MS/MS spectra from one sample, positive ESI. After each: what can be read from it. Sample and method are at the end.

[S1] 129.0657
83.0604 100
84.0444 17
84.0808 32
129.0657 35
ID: Ion formula C5H9N2O2+; adduct and structure open. Likely class: Carboxylic acids and derivatives. Eluted at 20 s.
Structure candidates, most likely first: 0.30 Glutamine, NC(=O)CCC(N)C(=O)O as [M+H-H2O]+; 0.17 2-Amino-4-cyanobutanoic acid, N#CCCC(N)C(=O)O as [M+H]+; 0.06 5-amino-3,4-dihydro-2H-pyrrole-2-carboxylic acid, NC1=NC(C(=O)O)CC1 as [M+H]+; 0.47 other
Assigned peaks: 83.0604 C4H7N2+ loss of CH2O2; 84.0444 C4H6NO+ loss of CH3NO; 129.0657 C5H9N2O2+ precursor

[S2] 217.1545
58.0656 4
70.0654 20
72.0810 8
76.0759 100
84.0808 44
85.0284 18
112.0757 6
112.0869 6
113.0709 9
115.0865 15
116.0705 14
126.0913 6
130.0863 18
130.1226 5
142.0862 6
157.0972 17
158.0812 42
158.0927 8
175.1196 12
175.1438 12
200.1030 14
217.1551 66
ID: Ion formula C10H21N2O3+; adduct and structure open. Eluted at 20 s.
Assigned peaks: 58.0656 C3H8N+ loss of C7H13NO3; 70.0654 C4H8N+ loss of C6H13NO3; 72.0810 C4H10N+ loss of C6H11NO3; 76.0759 C3H10NO+ loss of C7H11NO2; 84.0808 C5H10N+ loss of C5H11NO3; 85.0284 C4H5O2+ loss of C6H16N2O; 112.0757 C6H10NO+ loss of C4H11NO2; 113.0709 C5H9N2O+ loss of C5H12O2; 115.0865 C5H11N2O+ loss of C5H10O2; 116.0705 C5H10NO2+ loss of C5H11NO; 126.0913 C7H12NO+ loss of C3H9NO2; 130.0863 C6H12NO2+ loss of C4H9NO; 130.1226 C7H16NO+ loss of C3H5NO2; 142.0862 C7H12NO2+ loss of C3H9NO; 157.0972 C7H13N2O2+ loss of C3H8O; 158.0812 C7H12NO3+ loss of C3H9N; 175.1438 C8H19N2O2+ loss of C2H2O; 217.1551 C10H21N2O3+ precursor

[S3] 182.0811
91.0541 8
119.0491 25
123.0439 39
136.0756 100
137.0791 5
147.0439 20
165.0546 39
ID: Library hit: Tyrosine; C9H11NO3; [M+H]+; NC(Cc1ccc(O)cc1)C(=O)O. Class: Carboxylic acids and derivatives. Eluted at 21 s.
Assigned peaks: 91.0541 C7H7+ loss of C2H5NO3; 119.0491 C8H7O+ loss of CH5NO2; 123.0439 C7H7O2+ loss of C2H5NO; 136.0756 C8H10NO+ loss of CH2O2; 147.0439 C9H7O2+ loss of H2O + NH3; 165.0546 C9H9O3+ loss of NH3

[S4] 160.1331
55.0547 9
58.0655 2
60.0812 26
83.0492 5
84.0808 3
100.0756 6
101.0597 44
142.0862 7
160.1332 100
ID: Ion formula C8H18NO2+; adduct and structure open. Eluted at 21 s.
Assigned peaks: 55.0547 C4H7+ loss of C4H11NO2; 58.0655 C3H8N+ loss of C5H10O2; 60.0812 C3H10N+ loss of C5H8O2; 83.0492 C5H7O+ loss of C3H11NO; 84.0808 C5H10N+ loss of C3H8O2; 100.0756 C5H10NO+ loss of C3H8O; 101.0597 C5H9O2+ loss of C3H9N; 160.1332 C8H18NO2+ precursor

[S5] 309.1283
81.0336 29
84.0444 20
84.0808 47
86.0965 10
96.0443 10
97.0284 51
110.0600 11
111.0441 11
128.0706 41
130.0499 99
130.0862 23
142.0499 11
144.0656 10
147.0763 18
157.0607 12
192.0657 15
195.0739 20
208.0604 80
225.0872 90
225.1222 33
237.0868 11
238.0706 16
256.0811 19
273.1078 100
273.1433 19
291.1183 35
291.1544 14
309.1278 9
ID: Ion C11H21N2O8+, likely [M+H]+ of C11H20N2O8; structure open. Eluted at 21 s.
Structure candidates for C11H20N2O8 [M+H]+, most likely first: 0.45 NC(=O)CCC(NCC(=O)C(O)C(O)C(O)CO)C(=O)O; 0.03 NC(=O)CCC(NC(C=O)C(O)C(O)C(O)CO)C(=O)O (in silico); 0.52 other
Assigned peaks: 81.0336 C5H5O+; 84.0444 C4H6NO+; 84.0808 C5H10N+; 86.0965 C5H12N+; 96.0443 C5H6NO+; 97.0284 C5H5O2+; 110.0600 C6H8NO+ loss of C5H13NO7; 111.0441 C6H7O2+ loss of C5H14N2O6; 128.0706 C6H10NO2+ loss of C5H11NO6; 130.0499 C5H8NO3+ loss of C6H13NO5; 130.0862 C6H12NO2+ loss of C5H9NO6; 142.0499 C6H8NO3+ loss of C5H13NO5; 144.0656 C6H10NO3+ loss of C5H11NO5; 147.0763 C5H11N2O3+ loss of C6H10O5; 157.0607 C6H9N2O3+ loss of C5H12O5; 192.0657 C10H10NO3+ loss of CH11NO5; 208.0604 C10H10NO4+ loss of CH11NO4; 225.0872 C10H13N2O4+ loss of CH8O4; 237.0868 C11H13N2O4+ loss of H8O4; 238.0706 C11H12NO5+ loss of H9NO3; 256.0811 C11H14NO6+ loss of 2 H2O + NH3; 273.1078 C11H17N2O6+ loss of 2 H2O; 291.1183 C11H19N2O7+ loss of H2O; 309.1278 C11H21N2O8+ precursor

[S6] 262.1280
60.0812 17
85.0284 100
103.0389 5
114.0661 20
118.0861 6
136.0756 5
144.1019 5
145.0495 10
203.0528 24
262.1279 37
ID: Fragments are those of a acylcarnitine. Mass fits CAR 4:1;O2, C11H19NO6, as [M+H]+. Eluted at 22 s.
Assigned peaks: 60.0812 C3H10N+; 85.0284 C4H5O2+ loss of C7H15NO4; 103.0389 C4H7O3+ loss of C7H13NO3; 118.0861 C5H12NO2+ loss of C6H8O4; 136.0756 C8H10NO+ loss of C3H10O5; 144.1019 C7H14NO2+ loss of C4H6O4; 145.0495 C6H9O4+ loss of C5H11NO2; 262.1279 C11H20NO6+ precursor

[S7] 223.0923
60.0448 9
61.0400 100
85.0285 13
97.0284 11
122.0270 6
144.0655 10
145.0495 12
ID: Ion C7H15N2O6+, likely [M+H]+ of C7H14N2O6; structure open. Likely class: Organooxygen compounds. Eluted at 22 s.
Structure candidates for C7H14N2O6 [M+H]+, most likely first: 0.50 NC(=O)NC1OC(CO)C(O)C(O)C1O; 0.04 NC(=O)NC1OC(C(O)CO)C(O)C1O (in silico); 0.46 other
Assigned peaks: 60.0448 C2H6NO+ loss of C5H9NO5; 85.0285 C4H5O2+ loss of C3H10N2O4; 97.0284 C5H5O2+ loss of C2H10N2O4; 144.0655 C6H10NO3+ loss of CH5NO3; 145.0495 C6H9O4+ loss of CH6N2O2

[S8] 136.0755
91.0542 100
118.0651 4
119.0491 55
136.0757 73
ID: Ion formula C8H10NO+; adduct and structure open. May be an in-source fragment. Eluted at 22 s.
Assigned peaks: 91.0542 C7H7+ loss of CH3NO; 118.0651 C8H8N+ loss of H2O; 119.0491 C8H7O+ loss of NH3; 136.0757 C8H10NO+ precursor

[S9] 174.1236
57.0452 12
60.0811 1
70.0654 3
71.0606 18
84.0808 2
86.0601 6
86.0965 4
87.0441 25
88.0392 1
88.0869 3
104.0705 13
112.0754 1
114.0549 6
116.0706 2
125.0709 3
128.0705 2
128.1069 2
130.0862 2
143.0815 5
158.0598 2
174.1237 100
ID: Ion C7H16N3O2+, likely [M+H]+ of C7H15N3O2; structure open. Likely class: Carboxylic acids and derivatives. Eluted at 22 s.
Structure candidates for C7H15N3O2 [M+H]+, most likely first: 0.21 CN=C(NC)NCCCC(=O)O (in silico); 0.79 other
Assigned peaks: 57.0452 C2H5N2+ loss of C5H11NO2; 60.0811 C3H10N+ loss of C4H6N2O2; 70.0654 C4H8N+ loss of C3H8N2O2; 71.0606 C3H7N2+ loss of C4H9NO2; 84.0808 C5H10N+ loss of C2H6N2O2; 86.0601 C4H8NO+ loss of C3H8N2O; 86.0965 C5H12N+ loss of C2H4N2O2; 87.0441 C4H7O2+ loss of C3H9N3; 88.0392 C3H6NO2+ loss of C4H10N2; 88.0869 C3H10N3+ loss of C4H6O2; 104.0705 C4H10NO2+ loss of C3H6N2; 112.0754 C6H10NO+ loss of CH6N2O; 114.0549 C5H8NO2+ loss of C2H8N2; 116.0706 C5H10NO2+ loss of C2H6N2; 125.0709 C6H9N2O+ loss of CH7NO; 128.0705 C6H10NO2+ loss of CH6N2; 130.0862 C6H12NO2+ loss of CH4N2; 143.0815 C6H11N2O2+ loss of CH5N; 174.1237 C7H16N3O2+ precursor

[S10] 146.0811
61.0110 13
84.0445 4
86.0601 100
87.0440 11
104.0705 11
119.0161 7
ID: [M+H]+ of C6H11NO3. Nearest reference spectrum 4-acetamidobutanoate, C(C)(=O)NCCCC(=O)O; the fit is partial, so an isomer is as likely. (Carboxylic acids and derivatives). Eluted at 23 s.
Assigned peaks: 86.0601 C4H8NO+ loss of C2H4O2; 87.0440 C4H7O2+ loss of C2H5NO; 104.0705 C4H10NO2+ loss of C2H2O

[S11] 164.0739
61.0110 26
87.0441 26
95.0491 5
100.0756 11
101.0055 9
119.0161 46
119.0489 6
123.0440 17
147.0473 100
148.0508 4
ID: Ion formula C6H14NO2S+; adduct and structure open. Likely class: Carboxylic acids and derivatives. Eluted at 23 s.
Assigned peaks: 61.0110 C2H5S+ loss of C4H9NO2; 87.0441 C4H7O2+ loss of C2H7NS; 95.0491 C6H7O+ loss of H7NOS; 100.0756 C5H10NO+ loss of CH4OS; 101.0055 C4H5OS+ loss of C2H9NO; 119.0161 C4H7O2S+ loss of C2H7N; 147.0473 C6H11O2S+ loss of NH3

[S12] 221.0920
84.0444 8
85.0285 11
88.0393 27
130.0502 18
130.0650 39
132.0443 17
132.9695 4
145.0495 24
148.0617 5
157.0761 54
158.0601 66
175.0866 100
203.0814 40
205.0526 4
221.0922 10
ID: Ion C11H13N2O3+, likely [M+H]+ of C11H12N2O3; structure open. Eluted at 23 s.
Structure candidates for C11H12N2O3 [M+H]+, most likely first: 0.33 Oxindolylalanine, NC(CC1C(=O)Nc2ccccc21)C(=O)O; 0.12 O=C(O)C1CC2(O)c3ccccc3NC2N1; 0.05 O=CC1CC2(O)c3ccccc3NC2(O)N1; 0.50 other
Assigned peaks: 84.0444 C4H6NO+ loss of C7H7NO2; 85.0285 C4H5O2+ loss of C7H8N2O; 88.0393 C3H6NO2+ loss of C8H7NO; 130.0502 C5H8NO3+ loss of C6H5N; 130.0650 C9H8N+ loss of C2H5NO3; 132.0443 C8H6NO+ loss of C3H7NO2; 157.0761 C10H9N2+ loss of CH2O2 + H2O; 158.0601 C10H8NO+ loss of CH5NO2; 175.0866 C10H11N2O+ loss of CH2O2; 203.0814 C11H11N2O2+ loss of H2O; 221.0922 C11H13N2O3+ precursor

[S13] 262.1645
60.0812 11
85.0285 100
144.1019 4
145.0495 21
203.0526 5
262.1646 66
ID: acylcarnitine; CAR 5:0;O; C12H23NO5; [M+H]+. Eluted at 24 s.
Assigned peaks: 60.0812 C3H10N+; 85.0285 C4H5O2+ loss of C8H19NO3; 144.1019 C7H14NO2+ loss of C5H10O3; 145.0495 C6H9O4+ loss of C6H15NO; 262.1646 C12H24NO5+ precursor

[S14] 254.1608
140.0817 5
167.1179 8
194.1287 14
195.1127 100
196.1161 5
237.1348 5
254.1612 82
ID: Ion formula C11H20N5O2+; adduct and structure open. Likely class: Carboxylic acids and derivatives. Eluted at 24 s.
Assigned peaks: 140.0817 C6H10N3O+ loss of C5H10N2O; 167.1179 C9H15N2O+ loss of C2H5N3O; 194.1287 C10H16N3O+ loss of CH4N2O; 195.1127 C10H15N2O2+ loss of CH5N3; 237.1348 C11H17N4O2+ loss of NH3; 254.1612 C11H20N5O2+ precursor

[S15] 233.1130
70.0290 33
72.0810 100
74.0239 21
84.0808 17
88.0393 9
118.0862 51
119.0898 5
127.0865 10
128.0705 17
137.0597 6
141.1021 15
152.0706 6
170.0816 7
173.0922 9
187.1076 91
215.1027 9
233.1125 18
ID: Ion C9H17N2O5+, likely [M+H]+ of C9H16N2O5; structure open. Eluted at 24 s.
Structure candidates for C9H16N2O5 [M+H]+, most likely first: 0.46 CC(C)C(NC(=O)CC(N)C(=O)O)C(=O)O; 0.17 Aspartyl-Valine, CC(C)C(NC(=O)C(N)CC(=O)O)C(=O)O; 0.37 other
Assigned peaks: 70.0290 C3H4NO+ loss of C6H13NO4; 72.0810 C4H10N+ loss of C5H7NO5; 74.0239 C2H4NO2+ loss of C7H13NO3; 84.0808 C5H10N+ loss of C4H7NO5; 88.0393 C3H6NO2+ loss of C6H11NO3; 118.0862 C5H12NO2+ loss of C4H5NO3; 127.0865 C6H11N2O+ loss of C3H6O4; 128.0705 C6H10NO2+ loss of C3H7NO3; 137.0597 C8H9O2+ loss of CH8N2O3; 141.1021 C7H13N2O+ loss of C2H4O4; 152.0706 C8H10NO2+ loss of CH7NO3; 170.0816 C8H12NO3+ loss of CH5NO2; 173.0922 C7H13N2O3+ loss of C2H4O2; 187.1076 C8H15N2O3+ loss of CH2O2; 215.1027 C9H15N2O4+ loss of H2O; 233.1125 C9H17N2O5+ precursor

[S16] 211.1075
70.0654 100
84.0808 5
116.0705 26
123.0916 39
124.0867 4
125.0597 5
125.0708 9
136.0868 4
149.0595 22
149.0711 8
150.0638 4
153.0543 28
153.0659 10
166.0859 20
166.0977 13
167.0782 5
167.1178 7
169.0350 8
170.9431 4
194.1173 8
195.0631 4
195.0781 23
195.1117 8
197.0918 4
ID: Ion formula C10H15N2O3+; adduct and structure open. Likely class: Carboxylic acids and derivatives. Eluted at 24 s.
Assigned peaks: 70.0654 C4H8N+ loss of C6H7NO3; 84.0808 C5H10N+ loss of C5H5NO3; 116.0705 C5H10NO2+ loss of C5H5NO; 123.0916 C7H11N2+ loss of C3H4O3; 125.0597 C7H9O2+ loss of C3H6N2O; 125.0708 C6H9N2O+ loss of C4H6O2; 149.0595 C9H9O2+ loss of CH6N2O; 149.0711 C8H9N2O+ loss of C2H6O2; 153.0543 C8H9O3+ loss of C2H6N2; 153.0659 C7H9N2O2+ loss of C3H6O; 166.0859 C9H12NO2+ loss of CH3NO; 167.1178 C9H15N2O+ loss of CO2; 197.0918 C9H13N2O3+ loss of CH2

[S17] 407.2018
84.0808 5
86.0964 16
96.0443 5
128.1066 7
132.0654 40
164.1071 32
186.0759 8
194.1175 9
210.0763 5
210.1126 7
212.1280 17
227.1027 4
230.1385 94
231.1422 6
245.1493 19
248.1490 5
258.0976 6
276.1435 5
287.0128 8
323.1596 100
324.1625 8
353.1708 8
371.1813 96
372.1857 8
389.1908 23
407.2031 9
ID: Ion C17H31N2O9+, likely [M+H]+ of C17H30N2O9; structure open. Eluted at 25 s.
Assigned peaks: 84.0808 C5H10N+; 86.0964 C5H12N+; 96.0443 C5H6NO+; 128.1066 C7H14NO+; 132.0654 C5H10NO3+; 164.1071 C10H14NO+; 186.0759 C8H12NO4+; 194.1175 C11H16NO2+; 210.0763 C10H12NO4+ loss of C7H19NO5; 210.1126 C11H16NO3+ loss of C6H15NO6; 212.1280 C11H18NO3+ loss of C6H13NO6; 227.1027 C10H15N2O4+ loss of C7H16O5; 230.1385 C11H20NO4+ loss of C6H11NO5; 245.1493 C11H21N2O4+ loss of C6H10O5; 248.1490 C11H22NO5+ loss of C6H9NO4; 258.0976 C11H16NO6+ loss of C6H15NO3; 276.1435 C12H22NO6+ loss of C5H9NO3; 323.1596 C16H23N2O5+ loss of CH8O4; 353.1708 C17H25N2O6+ loss of 3 H2O; 371.1813 C17H27N2O7+ loss of 2 H2O; 389.1908 C17H29N2O8+ loss of H2O; 407.2031 C17H31N2O9+ precursor

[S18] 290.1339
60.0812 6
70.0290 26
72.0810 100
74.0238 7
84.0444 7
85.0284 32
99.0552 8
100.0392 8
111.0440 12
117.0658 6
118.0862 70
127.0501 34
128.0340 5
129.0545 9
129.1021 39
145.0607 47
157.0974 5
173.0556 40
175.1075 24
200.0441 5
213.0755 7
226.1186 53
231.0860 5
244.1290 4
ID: Ion C11H20N3O6+, likely [M+H]+ of C11H19N3O6; structure open. Eluted at 25 s.
Structure candidates for C11H19N3O6 [M+H]+, most likely first: 0.08 Asp-Gly-Val, CC(C)C(NC(=O)CNC(=O)C(N)CC(=O)O)C(=O)O; 0.03 CC(C)C(NC(=O)CNC(=O)CC(N)C(=O)O)C(=O)O (in silico); 0.89 other
Assigned peaks: 60.0812 C3H10N+; 70.0290 C3H4NO+; 72.0810 C4H10N+; 74.0238 C2H4NO2+; 84.0444 C4H6NO+; 85.0284 C4H5O2+; 99.0552 C4H7N2O+ loss of C7H13NO5; 100.0392 C4H6NO2+ loss of C7H14N2O4; 111.0440 C6H7O2+ loss of C5H13N3O4; 117.0658 C4H9N2O2+ loss of C7H11NO4; 118.0862 C5H12NO2+ loss of C6H8N2O4; 127.0501 C5H7N2O2+ loss of C6H13NO4; 128.0340 C5H6NO3+ loss of C6H14N2O3; 129.1021 C6H13N2O+ loss of C5H7NO5; 145.0607 C5H9N2O3+ loss of C6H11NO3; 157.0974 C7H13N2O2+ loss of C4H7NO4; 173.0556 C6H9N2O4+ loss of C5H11NO2; 175.1075 C7H15N2O3+ loss of C4H5NO3; 213.0755 C10H13O5+ loss of CH7N3O; 226.1186 C10H16N3O3+ loss of CH2O2 + H2O; 231.0860 C10H15O6+ loss of CH5N3; 244.1290 C10H18N3O4+ loss of CH2O2

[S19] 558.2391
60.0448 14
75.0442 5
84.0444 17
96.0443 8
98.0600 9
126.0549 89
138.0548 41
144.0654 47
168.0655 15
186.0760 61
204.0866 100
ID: Ion formula C22H40NO15+; adduct and structure open. Likely class: Organooxygen compounds. Eluted at 26 s.
Assigned peaks: 60.0448 C2H6NO+; 75.0442 C3H7O2+; 84.0444 C4H6NO+; 96.0443 C5H6NO+; 98.0600 C5H8NO+; 126.0549 C6H8NO2+; 138.0548 C7H8NO2+; 144.0654 C6H10NO3+; 168.0655 C8H10NO3+; 186.0760 C8H12NO4+; 204.0866 C8H14NO5+

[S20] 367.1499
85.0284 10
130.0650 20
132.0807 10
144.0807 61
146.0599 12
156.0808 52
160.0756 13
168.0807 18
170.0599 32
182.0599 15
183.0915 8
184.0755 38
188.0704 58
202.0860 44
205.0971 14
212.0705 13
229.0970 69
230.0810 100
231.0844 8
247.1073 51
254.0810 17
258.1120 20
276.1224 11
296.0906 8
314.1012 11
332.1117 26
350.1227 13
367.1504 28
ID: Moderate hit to 1-beta-D-Glucopyranosyl-L-tryptophan, c1cccc2c1c(CC(N)C(=O)O)cn2C1OC(CO)C(O)C(O)C1O; C17H22N2O7 as [M+H]+. The formula is firmer than the structure. Eluted at 26 s.
Assigned peaks: 85.0284 C4H5O2+; 130.0650 C9H8N+; 132.0807 C9H10N+; 144.0807 C10H10N+; 146.0599 C9H8NO+; 156.0808 C11H10N+; 160.0756 C10H10NO+; 168.0807 C12H10N+ loss of C5H13NO7; 170.0599 C11H8NO+ loss of C6H15NO6; 182.0599 C12H8NO+ loss of C5H15NO6; 183.0915 C12H11N2+ loss of C5H12O7; 184.0755 C12H10NO+ loss of C5H13NO6; 188.0704 C11H10NO2+ loss of C6H13NO5; 202.0860 C12H12NO2+ loss of C5H11NO5; 229.0970 C13H13N2O2+ loss of C4H10O5; 230.0810 C13H12NO3+ loss of C4H11NO4; 258.1120 C15H16NO3+ loss of C2H7NO4; 276.1224 C15H18NO4+ loss of C2H5NO3; 314.1012 C17H16NO5+ loss of 2 H2O + NH3; 332.1117 C17H18NO6+ loss of H2O + NH3; 367.1504 C17H23N2O7+ precursor

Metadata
Organism: Homo sapiens
Instrument: Q Exactive
Study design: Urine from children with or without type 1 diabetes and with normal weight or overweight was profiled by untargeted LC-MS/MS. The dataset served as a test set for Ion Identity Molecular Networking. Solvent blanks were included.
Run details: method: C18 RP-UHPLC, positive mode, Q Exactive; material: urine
Title: IIN - Seed Urine Data
